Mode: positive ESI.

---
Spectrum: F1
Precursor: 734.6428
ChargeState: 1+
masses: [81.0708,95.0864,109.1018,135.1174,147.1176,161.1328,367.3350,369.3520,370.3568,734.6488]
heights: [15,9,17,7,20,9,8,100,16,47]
ion: ["C6H9+","C7H11+","C8H13+","C10H15+","C11H15+","C12H17+","C27H43+","C27H45+",null,"C49H84NO3+ (precursor)"]
ID: Likely formula C49H80O3 ([M+NH4]+, ion C49H84NO3+). Likely class: Steroids and steroid derivatives. Elutes at 12.1 min.
Chance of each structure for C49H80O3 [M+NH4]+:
- CCCCCc1oc(C=CCCCCCCCCC(=O)OC2CCC3(C)C(=CCC4C3CCC3(C)C(C(C)CCCC(C)C)CCC43)C2)c(C)c1C: 22%
- not listed: 78%

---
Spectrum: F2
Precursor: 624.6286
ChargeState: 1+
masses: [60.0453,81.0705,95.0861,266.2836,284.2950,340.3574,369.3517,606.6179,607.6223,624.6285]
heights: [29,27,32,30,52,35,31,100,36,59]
ion: ["C2H6NO+","C6H9+","C7H11+","C18H36N+","C18H38NO+","C22H46NO+",null,"C40H80NO2+ loss of H2O",null,"C40H82NO3+ (precursor)"]
ID: [M+H]+ of Cer 40:0;O2, C40H81NO3. Elutes at 11.6 min.

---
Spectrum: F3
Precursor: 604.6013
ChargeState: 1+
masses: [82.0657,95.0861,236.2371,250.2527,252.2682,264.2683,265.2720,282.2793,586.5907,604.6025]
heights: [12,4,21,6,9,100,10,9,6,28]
ion: ["C5H8N+",null,"C16H30N+","C17H32N+","C17H34N+","C18H34N+",null,"C18H36NO+","C40H76NO+ loss of H2O","C40H78NO2+ (precursor)"]
ID: The ion is C40H78NO2+. Likely class: Sphingolipids. Elutes at 11.4 min.

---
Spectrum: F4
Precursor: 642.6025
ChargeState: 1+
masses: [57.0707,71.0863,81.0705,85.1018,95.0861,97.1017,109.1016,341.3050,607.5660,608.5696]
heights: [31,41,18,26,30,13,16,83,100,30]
ion: ["C4H9+","C5H11+","C6H9+","C6H13+","C7H11+","C7H13+","C8H13+","C21H41O3+","C39H75O4+ loss of H2O + NH3",null]
ID: Head-group and chain ions give diacylglycerol: DG 18:0_18:0, C39H76O5, [M+NH4]+. Elutes at 11.7 min.

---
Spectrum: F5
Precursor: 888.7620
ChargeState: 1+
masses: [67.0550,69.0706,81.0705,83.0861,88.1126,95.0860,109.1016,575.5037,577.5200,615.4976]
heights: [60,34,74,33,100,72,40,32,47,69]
ion: ["C5H7+","C5H9+","C6H9+","C6H11+",null,"C7H11+","C8H13+","C37H67O4+","C37H69O4+","C39H67O5+"]
ID: The ion is C55H102NO7+. Elutes at 12.1 min.

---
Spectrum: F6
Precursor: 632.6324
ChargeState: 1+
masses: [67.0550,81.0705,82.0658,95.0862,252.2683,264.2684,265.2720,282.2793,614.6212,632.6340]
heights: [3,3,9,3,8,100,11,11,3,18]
ion: [null,null,"C5H8N+",null,"C17H34N+","C18H34N+",null,"C18H36NO+",null,"C42H82NO2+ (precursor)"]
ID: The ion is C42H82NO2+. Likely class: Sphingolipids. Elutes at 11.8 min.

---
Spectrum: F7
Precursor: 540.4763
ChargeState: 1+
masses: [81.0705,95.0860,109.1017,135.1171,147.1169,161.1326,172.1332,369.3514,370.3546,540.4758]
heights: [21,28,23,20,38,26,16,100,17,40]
ion: ["C6H9+","C7H11+","C8H13+","C10H15+","C11H15+","C12H17+","C9H18NO2+","C27H45+",null,"C36H62NO2+ (precursor)"]
ID: Likely formula C36H61NO2 ([M+H]+, ion C36H62NO2+). Elutes at 11.8 min.
Chance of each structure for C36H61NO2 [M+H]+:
- CC(C)CCCC(C)C1CCC2C3CC=C4CC(NCC5(CC(=O)O)CCCCC5)CCC4(C)C3CCC12C (in silico): 9%
- CC(C)CCCC(C)C1CCC2C3CC=C4CC(OC(=O)CC5(CN)CCCCC5)CCC4(C)C3CCC12C (in silico): 6%
- not listed: 85%

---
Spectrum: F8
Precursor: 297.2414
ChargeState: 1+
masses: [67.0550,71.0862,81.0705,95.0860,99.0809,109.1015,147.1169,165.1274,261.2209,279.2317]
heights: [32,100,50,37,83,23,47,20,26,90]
ion: ["C5H7+","C5H11+","C6H9+","C7H11+","C6H11O+","C8H13+","C11H15+","C11H17O+","C18H29O+ loss of 2 H2O","C18H31O2+ loss of H2O"]
ID: The ion is C18H33O3+. Elutes at 12.2 min.

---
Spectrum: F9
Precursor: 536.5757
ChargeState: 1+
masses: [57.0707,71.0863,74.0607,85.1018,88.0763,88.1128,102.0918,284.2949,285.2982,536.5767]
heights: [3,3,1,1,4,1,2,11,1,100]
ion: ["C4H9+","C5H11+","C3H8NO+","C6H13+","C4H10NO+","C5H14N+","C5H12NO+","C18H38NO+",null,"C36H74NO+ (precursor)"]
ID: The ion is C36H74NO+. Likely class: Fatty Acyls. Elutes at 11.7 min.

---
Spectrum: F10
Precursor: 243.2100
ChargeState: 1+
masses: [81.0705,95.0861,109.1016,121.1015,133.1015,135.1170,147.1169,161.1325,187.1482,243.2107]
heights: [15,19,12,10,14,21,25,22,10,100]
ion: ["C6H9+","C7H11+","C8H13+","C9H13+","C10H13+","C10H15+","C11H15+ loss of C7H12","C12H17+ loss of C6H10","C14H19+ loss of C4H8","C18H27+ (precursor)"]
ID: The ion is C18H27+. Elutes at 12.0 min.

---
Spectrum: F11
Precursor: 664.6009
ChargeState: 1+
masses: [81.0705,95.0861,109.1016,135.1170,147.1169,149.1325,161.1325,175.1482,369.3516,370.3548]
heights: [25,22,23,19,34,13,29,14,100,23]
ion: ["C6H9+","C7H11+","C8H13+","C10H15+","C11H15+","C11H17+","C12H17+","C13H19+","C27H45+",null]
ID: CE 18:3, C45H74O2, [M+NH4]+; cholesteryl ester by its class-specific fragments. The chain is known only by its carbons and double bonds. Elutes at 11.8 min.

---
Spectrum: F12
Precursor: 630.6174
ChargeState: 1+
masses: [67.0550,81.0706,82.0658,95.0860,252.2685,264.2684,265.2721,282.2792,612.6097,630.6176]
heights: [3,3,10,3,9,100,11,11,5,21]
ion: [null,null,"C5H8N+",null,"C17H34N+","C18H34N+",null,"C18H36NO+","C42H78NO+ loss of H2O","C42H80NO2+ (precursor)"]
ID: The ion is C42H80NO2+. Likely class: Sphingolipids. Elutes at 11.4 min.

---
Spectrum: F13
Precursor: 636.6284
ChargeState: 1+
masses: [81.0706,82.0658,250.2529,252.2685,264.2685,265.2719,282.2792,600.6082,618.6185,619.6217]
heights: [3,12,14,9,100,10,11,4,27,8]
ion: [null,"C5H8N+","C17H32N+","C17H34N+","C18H34N+",null,"C18H36NO+","C41H78NO+ loss of 2 H2O","C41H80NO2+ loss of H2O",null]
ID: Lipid: Cer 18:1;O2/23:0 (C41H81NO3, [M+H]+). Elutes at 11.6 min.

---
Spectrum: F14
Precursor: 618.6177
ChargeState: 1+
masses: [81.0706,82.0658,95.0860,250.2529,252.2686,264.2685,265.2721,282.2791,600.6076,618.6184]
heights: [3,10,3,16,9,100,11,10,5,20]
ion: [null,"C5H8N+",null,"C17H32N+","C17H34N+","C18H34N+",null,"C18H36NO+","C41H78NO+ loss of H2O","C41H80NO2+ (precursor)"]
ID: The ion is C41H80NO2+. Likely class: Sphingolipids. Elutes at 11.6 min.

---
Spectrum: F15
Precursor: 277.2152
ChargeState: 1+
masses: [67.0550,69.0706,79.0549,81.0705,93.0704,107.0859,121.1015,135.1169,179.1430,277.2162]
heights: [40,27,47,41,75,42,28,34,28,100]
ion: ["C5H7+","C5H9+","C6H7+","C6H9+","C7H9+","C8H11+","C9H13+","C10H15+","C12H19O+ loss of C6H10O","C18H29O2+ (precursor)"]
ID: The ion is C18H29O2+. Elutes at 11.9 min.

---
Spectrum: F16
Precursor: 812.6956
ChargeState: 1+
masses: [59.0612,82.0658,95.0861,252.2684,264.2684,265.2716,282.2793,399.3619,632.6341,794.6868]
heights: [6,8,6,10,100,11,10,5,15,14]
ion: [null,"C5H8N+","C7H11+","C17H34N+","C18H34N+",null,"C18H36NO+","C28H47O+","C42H82NO2+","C48H92NO7+ loss of H2O"]
ID: Lipid: HexCer 18:1;O2/24:0 (C48H93NO8, [M+H]+). Elutes at 11.4 min.

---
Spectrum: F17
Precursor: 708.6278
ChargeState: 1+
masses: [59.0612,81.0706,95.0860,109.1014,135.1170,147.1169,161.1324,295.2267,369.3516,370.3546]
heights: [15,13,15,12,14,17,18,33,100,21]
ion: [null,"C6H9+","C7H11+","C8H13+","C10H15+","C11H15+","C12H17+","C18H31O3+","C27H45+",null]
ID: Likely formula C47H78O3 ([M+NH4]+, ion C47H82NO3+). Likely class: Steroids and steroid derivatives. Elutes at 11.8 min.

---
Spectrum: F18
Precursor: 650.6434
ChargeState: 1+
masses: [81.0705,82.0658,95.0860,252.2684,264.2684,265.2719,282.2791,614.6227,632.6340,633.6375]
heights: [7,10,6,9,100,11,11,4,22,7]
ion: ["C6H9+","C5H8N+","C7H11+","C17H34N+","C18H34N+",null,"C18H36NO+","C42H80NO+ loss of 2 H2O","C42H82NO2+ loss of H2O",null]
ID: Lipid: Cer 18:1;O2/24:0 (C42H83NO3, [M+H]+). Elutes at 11.8 min.

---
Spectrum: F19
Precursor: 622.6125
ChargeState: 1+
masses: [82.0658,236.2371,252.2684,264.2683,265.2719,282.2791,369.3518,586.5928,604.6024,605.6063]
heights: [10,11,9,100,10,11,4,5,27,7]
ion: ["C5H8N+","C16H30N+","C17H34N+","C18H34N+",null,"C18H36NO+",null,"C40H76NO+ loss of 2 H2O","C40H78NO2+ loss of H2O",null]
ID: Head-group and chain ions give ceramide: Cer 18:1;O2/22:0, C40H79NO3, [M+H]+. Elutes at 11.4 min.

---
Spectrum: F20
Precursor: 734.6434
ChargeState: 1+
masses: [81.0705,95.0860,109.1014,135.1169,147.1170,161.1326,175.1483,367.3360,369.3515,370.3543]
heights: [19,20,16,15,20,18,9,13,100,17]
ion: ["C6H9+","C7H11+","C8H13+","C10H15+","C11H15+","C12H17+","C13H19+","C27H43+","C27H45+",null]
ID: Likely formula C49H80O3 ([M+NH4]+, ion C49H84NO3+). Elutes at 11.7 min.
Chance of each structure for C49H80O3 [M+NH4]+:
- CCCCCc1oc(C=CCCCCCCCCC(=O)OC2CCC3(C)C(=CCC4C3CCC3(C)C(C(C)CCCC(C)C)CCC43)C2)c(C)c1C: 22%
- not listed: 78%

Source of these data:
Organism: Homo sapiens
Preparation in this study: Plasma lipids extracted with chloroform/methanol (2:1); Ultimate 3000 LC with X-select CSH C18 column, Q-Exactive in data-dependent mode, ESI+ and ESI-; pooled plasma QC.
Study design: Plasma lipidomics to find lipid biomarkers for non-invasive diagnosis of malignant brain gliomas versus healthy controls. Untargeted LC-MS discovery cohort was analysed, with pooled plasma QC samples run throughout.
This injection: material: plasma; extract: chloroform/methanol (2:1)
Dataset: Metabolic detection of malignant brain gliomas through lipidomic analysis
